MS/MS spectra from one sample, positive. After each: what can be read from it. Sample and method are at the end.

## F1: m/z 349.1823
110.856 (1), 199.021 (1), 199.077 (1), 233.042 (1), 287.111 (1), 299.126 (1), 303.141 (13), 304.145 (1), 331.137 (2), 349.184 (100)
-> [M+Na]+ of C14H30O8: heptaethylene glycol, OCCOCCOCCOCCOCCOCCOCCO. Class: Organooxygen compounds. This ion alone may not settle the call. Retention 0.7 min.
Annotated peaks: 303.141 = C12H24NaO7+ (C2H6O lost); 349.184 = precursor

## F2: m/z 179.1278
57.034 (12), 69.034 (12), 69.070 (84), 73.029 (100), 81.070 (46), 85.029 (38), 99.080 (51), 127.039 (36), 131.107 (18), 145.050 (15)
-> Formula only (level 4): C8H18O4, [M+H]+. Retention 0.8 min.
Annotated peaks: 57.034 = C3H5O+; 69.034 = C4H5O+; 69.070 = C5H9+; 73.029 = C3H5O2+; 81.070 = C6H9+ (C2H10O4 lost); 85.029 = C4H5O2+ (C4H14O2 lost); 99.080 = C6H11O+ (C2H8O3 lost); 131.107 = C7H15O2+ (CH4O2 lost)

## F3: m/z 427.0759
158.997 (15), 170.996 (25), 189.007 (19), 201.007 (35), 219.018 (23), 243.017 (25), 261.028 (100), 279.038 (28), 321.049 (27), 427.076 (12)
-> Not annotated. Retention 0.9 min.

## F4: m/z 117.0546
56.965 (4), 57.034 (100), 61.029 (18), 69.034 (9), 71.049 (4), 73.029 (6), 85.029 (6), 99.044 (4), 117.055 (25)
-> The ion is C5H9O3+. Retention 1.0 min.
Annotated peaks: 57.034 = C3H5O+ (C2H4O2 lost); 61.029 = C2H5O2+ (C3H4O lost); 69.034 = C4H5O+ (CH4O2 lost); 71.049 = C4H7O+ (CH2O2 lost); 73.029 = C3H5O2+ (C2H4O lost); 85.029 = C4H5O2+ (CH4O lost); 117.055 = precursor

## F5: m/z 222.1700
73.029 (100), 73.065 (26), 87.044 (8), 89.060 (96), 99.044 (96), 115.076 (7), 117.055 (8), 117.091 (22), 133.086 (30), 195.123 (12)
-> Ion C10H24NO4+, likely [M+NH4]+ of C10H20O4; structure open. Retention 1.0 min.
Annotated peaks: 73.029 = C3H5O2+; 73.065 = C4H9O+; 87.044 = C4H7O2+; 89.060 = C4H9O2+; 99.044 = C5H7O2+; 115.076 = C6H11O2+; 117.055 = C5H9O3+; 117.091 = C6H13O2+

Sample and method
Source given for the study: environmental samples
MS platform: Q Exactive
Preparation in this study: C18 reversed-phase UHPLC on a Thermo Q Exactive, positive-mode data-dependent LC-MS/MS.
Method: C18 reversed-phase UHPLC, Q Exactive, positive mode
Data set: EMP 500 Metabolomics
Keywords: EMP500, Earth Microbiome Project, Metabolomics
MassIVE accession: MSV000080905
